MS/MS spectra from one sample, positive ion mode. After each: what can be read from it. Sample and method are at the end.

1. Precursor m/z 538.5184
'79.0584': 2
'82.0676': 2
'208.1998': 2
'236.2374': 2
'252.2701': 11 (C17H34N+)
'256.2567': 7
'264.2693': 100 (C18H34N+)
'268.2590': 2
'281.0518': 4
'282.2849': 15
'284.0564': 2
'296.2587': 4
'328.9622': 2
'328.9879': 2
'490.4964': 4 (C33H64NO+ (CH4O2 lost))
'502.4938': 10
'520.5106': 51 (C34H66NO2+ (H2O lost))
'538.5135': 2 (precursor)
Result: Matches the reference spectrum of Cer 18:1;O2/16:0: C34H67NO3, ion [M+H]+. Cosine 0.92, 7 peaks. It comes off at 677 s.

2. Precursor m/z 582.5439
'60.0466': 2
'81.0714': 1
'83.0870': 1
'109.1014': 1
'195.0377': 3
'266.2851': 3
'306.3179': 5 (C21H40N+)
'324.3257': 4 (C21H42NO+)
'497.1884': 2
'518.5240': 10
'518.5529': 3
'536.5284': 1
'536.5406': 5 (C35H70NO2+ (CH2O2 lost))
'546.5090': 4
'546.5286': 3
'546.5532': 2
'564.5330': 100 (C36H70NO3+ (H2O lost))
'582.5458': 32 (precursor)
Result: Likely formula C36H71NO4 ([M+H]+, ion C36H72NO4+). Confidence 0.96. It comes off at 679 s.

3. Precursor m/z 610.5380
'221.0855': 19
'263.2376': 16 (C18H31O+)
'266.9988': 35
'281.0502': 30
'311.2562': 15 (C19H35O3+)
'311.2776': 12
'313.2728': 58 (C19H37O3+)
'337.2675': 13
'337.2798': 50
'339.2886': 36 (C21H39O3+)
'355.0717': 100
'356.0711': 42
'415.0228': 11
'575.5040': 86 (C37H67O4+ (H2O + NH3 lost))
'592.4635': 13
'592.5323': 16 (C37H70NO4+ (H2O lost))
'592.5554': 36
'592.5890': 13
Result: Lipid: DG 34:2 (C37H68O5, [M+NH4]+). It comes off at 693 s.

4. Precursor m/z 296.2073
'45.0378': 42
'55.0578': 6
'57.0727': 13
'60.0816': 3
'73.0304': 97
'73.0675': 3
'83.0882': 10
'87.0509': 3
'89.0607': 100 (C4H9O2+)
'91.0594': 4
'101.0963': 29 (C6H13O+ (C7H17NO5 lost))
'102.1283': 11
'133.0857': 22 (C6H13O3+ (C7H17NO3 lost))
'145.1227': 37 (C8H17O2+ (C5H13NO4 lost))
'149.0213': 5
'195.1250': 19 (C11H17NO2+•)
'207.1625': 4
'251.1841': 53 (C12H27O5+ (CH3NO lost))
Result: Likely formula C13H26O6 ([M+NH4]+, ion C13H30NO6+). Confidence 0.92. It comes off at 697 s.
Structure candidates for C13H26O6 [M+NH4]+, most likely first: 0.22 CCCCOCCOCCOCCOCCOC=O (in silico) | 0.78 other

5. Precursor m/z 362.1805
'80.0501': 8
'81.0555': 7
'83.0520': 14
'83.0854': 3
'87.0476': 1
'101.0571': 2
'111.0426': 30
'113.0587': 1
'127.0724': 10
'155.0701': 58 (C8H11O3+)
'173.0796': 47
'217.1086': 19 (C10H17O5+ (C6H11NO3 lost))
'345.1554': 100 (C16H25O8+ (NH3 lost))
Result: Likely formula C16H24O8 ([M+NH4]+, ion C16H28NO8+). Confidence 0.99. It comes off at 697 s.
Structure candidates for C16H24O8 [M+NH4]+, most likely first: 0.33 1,4,11,14-tetraoxacycloicosane-5,10,15,20-tetrone, O=C1CCCCC(=O)OCCOC(=O)CCCCC(=O)OCCO1 | 0.03 1,6,11,16-tetraoxacycloicosane-2,5,12,15-tetrone, O=C1CCC(=O)OCCCCOC(=O)CCC(=O)OCCCCO1 | 0.64 other

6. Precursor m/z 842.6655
'158.1547': 6 (C9H20NO+)
'262.2497': 3
'263.2383': 3
'280.2612': 6
'396.1758': 2
'396.1961': 3
'564.5184': 2
'565.4973': 3
'626.5861': 11
'644.5935': 10
'648.6402': 6
'662.5999': 77 (C46H78O2+•)
'680.6140': 100 (C46H80O3+•)
'681.6345': 5
'723.5873': 3
'724.6009': 3
'750.5196': 4
'750.5439': 3
Result: Ion formula C48H92NO10+; adduct and structure open. Confidence 1.00. It comes off at 708 s.

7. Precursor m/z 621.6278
'100.1119': 11 (C6H14N+)
'117.1412': 3
'173.0794': 1
'256.2516': 1
'337.3540': 1
'338.3245': 1
'338.3441': 5 (C22H44NO+)
'352.2527': 3
'355.3669': 27 (C22H47N2O+)
'366.3694': 4
'366.3838': 3
'383.4015': 26 (C24H51N2O+)
'383.4369': 1
'563.4460': 1
'603.6307': 1
'621.6252': 100 (precursor)
Result: Likely formula C40H80N2O2 ([M+H]+, ion C40H81N2O2+). Confidence 0.98. It comes off at 710 s.
Structure candidates for C40H80N2O2 [M+H]+, most likely first: 0.19 CCCCCCCCCCCCCCCCCC(=O)NCCCCCCNC(=O)CCCCCCCCCCCCCCC (in silico) | 0.07 N-[(5R)-5-(hexadecanoylamino)hexyl]octadecanamide, CCCCCCCCCCCCCCCCCC(=O)NCCCCC(C)NC(=O)CCCCCCCCCCCCCCC | 0.04 N-[(2R)-6-(hexadecanoylamino)hexan-2-yl]octadecanamide, CCCCCCCCCCCCCCCCCC(=O)NC(C)CCCCNC(=O)CCCCCCCCCCCCCCC | 0.70 other

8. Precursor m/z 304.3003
'58.0691': 9
'65.0406': 4
'69.0686': 2
'91.0542': 100 (C7H7+)
'93.0712': 2
'94.0654': 2
'105.0711': 3
'212.2363': 40 (C14H30N+ (C7H8 lost))
'304.2990': 90 (precursor)
Result: Benzododecinium, CCCCCCCCCCCC[N+](C)(C)Cc1ccccc1 or a close isomer (C21H38N, [M]+). Confidence 0.95. It comes off at 716 s.
Structure candidates for C21H38N [M]+, most likely first: 0.48 Benzododecinium, CCCCCCCCCCCC[N+](C)(C)Cc1ccccc1 | 0.52 other

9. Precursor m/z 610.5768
'221.0847': 3
'258.2404': 2
'267.0035': 3
'272.2577': 4
'281.0549': 2
'282.2875': 2
'320.3289': 10
'334.3393': 3
'338.3437': 8 (C22H44NO+)
'352.3495': 2
'355.0687': 4
'356.0713': 7
'356.3513': 2
'574.5461': 5
'574.5743': 6
'592.5674': 100 (C38H74NO3+ (H2O lost))
'593.5764': 1
'610.5789': 27 (precursor)
Result: Likely formula C38H75NO4 ([M+H]+, ion C38H76NO4+). Confidence 0.96. It comes off at 716 s.

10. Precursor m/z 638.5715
'81.0701': 2
'95.0861': 2
'100.1126': 4 (C6H14N+)
'149.1336': 2
'265.2502': 3
'339.2886': 100 (C21H39O3+)
'339.3365': 2
'353.2424': 2
'355.3666': 6
'356.3725': 6
'364.3566': 2
'365.3548': 4
'381.3878': 6
'382.3834': 6
'603.5320': 80 (C39H71O4+ (H2O + NH3 lost))
'620.6124': 54
'621.4844': 5
'621.5689': 2
Result: Fragments are those of a diacylglycerol. Mass fits DG 18:1_18:1, C39H72O5, as [M+NH4]+. It comes off at 721 s.

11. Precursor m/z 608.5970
'67.0565': 2
'95.0832': 3
'256.2632': 18 (C16H34NO+)
'334.3451': 11 (C23H44N+)
'334.3553': 3
'334.3729': 2
'338.3362': 2
'352.3572': 23 (C23H46NO+)
'360.3300': 2
'370.3727': 5
'563.4670': 7
'572.5732': 7 (C39H74NO+ (2 H2O lost))
'590.5859': 100 (C39H76NO2+ (H2O lost))
'591.5734': 1
'608.5917': 54 (precursor)
Result: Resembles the [M+H]+ spectrum of Cer 35:1;O2 (m/z 552.5350); the precursor differs by +C4H8. That gives C39H77NO3 ([M+H]+). Reads as C4H8 more (longer chain). Treat the relationship as a lead only. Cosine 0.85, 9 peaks. It comes off at 745 s.

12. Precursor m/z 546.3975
'57.0737': 5
'71.0876': 2
'85.1038': 6
'89.0628': 17
'91.0595': 2
'133.0870': 18
'177.1096': 15
'181.0853': 5 (C10H13O3+)
'190.1086': 16 (C8H16NO4+)
'247.2019': 43
'291.2314': 10 (C19H31O2+)
'359.2014': 13
'529.3738': 100 (C29H53O8+ (NH3 lost))
'546.4033': 48 (precursor)
Result: Likely formula C29H52O8 ([M+NH4]+, ion C29H56NO8+). Confidence 0.92. It comes off at 745 s.
Structure candidates for C29H52O8 [M+NH4]+, most likely first: 0.49 CCCCCCCCCc1ccc(OCCOCCOCCOCCOCCOCCOCCO)cc1 | 0.09 CCCCCCC(C)(C)c1ccc(OCCOCCOCCOCCOCCOCCOCCO)cc1 | 0.08 CCCCCCCCCc1ccccc1OCCOCCOCCOCCOCCOCCOCCO | 0.34 other

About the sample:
Source given for the study: unidentified soil organisms
Mass spectrometer: TripleTOF 5600
Material: soil
Method: positive mode, TripleTOF 5600
Title: Nitrogen deposition soil samples
